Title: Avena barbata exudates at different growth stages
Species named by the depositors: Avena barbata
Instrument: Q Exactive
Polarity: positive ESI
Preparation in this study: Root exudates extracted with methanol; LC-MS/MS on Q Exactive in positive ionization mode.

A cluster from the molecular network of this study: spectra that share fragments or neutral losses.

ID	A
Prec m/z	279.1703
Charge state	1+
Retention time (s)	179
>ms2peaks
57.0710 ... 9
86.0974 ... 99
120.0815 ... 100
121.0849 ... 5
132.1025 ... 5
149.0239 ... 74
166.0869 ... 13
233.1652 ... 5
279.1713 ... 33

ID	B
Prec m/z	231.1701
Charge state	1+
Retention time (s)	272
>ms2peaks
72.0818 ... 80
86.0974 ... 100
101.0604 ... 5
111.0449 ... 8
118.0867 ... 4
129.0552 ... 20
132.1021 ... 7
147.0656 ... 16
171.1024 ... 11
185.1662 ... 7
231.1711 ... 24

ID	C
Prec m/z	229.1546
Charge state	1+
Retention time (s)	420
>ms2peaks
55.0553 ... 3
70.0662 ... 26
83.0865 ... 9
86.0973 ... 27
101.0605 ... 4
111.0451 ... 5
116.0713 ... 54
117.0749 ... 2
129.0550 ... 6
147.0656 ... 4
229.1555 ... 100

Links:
B - C: 2.0155 (+H2)
A - B: 48.0002 (+C4)

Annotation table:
B: C11H22N2O3, [M+H]+: Leucylvaline or an isomer (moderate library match). CC(C)CC(N)C(=O)NC(C(=O)O)C(C)C Ambiguous: ValylIsoleucine (CCC(C)C(NC(=O)C(N)C(C)C)C(=O)O) fits too.
C: Characteristic ions: 86.0973 leucine/isoleucine immonium, 70.0662 pyrrolinium (proline/pyrrolidine immonium). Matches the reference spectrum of Leucylproline. Formula C11H20N2O3, ion [M+H]+, structure NC(CC(C)C)C(=O)N1CCCC1C(=O)O. The spectrum does not separate it from H-Ile-Pro-OH (CCC(C)C(N)C(=O)N1CCCC1C(=O)O).
A: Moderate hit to H-Leu-Phe-OH, c1cccc(CC(NC(=O)C(N)CC(C)C)C(=O)O)c1; C15H22N2O3 as [M+H]+. The formula is firmer than the structure.
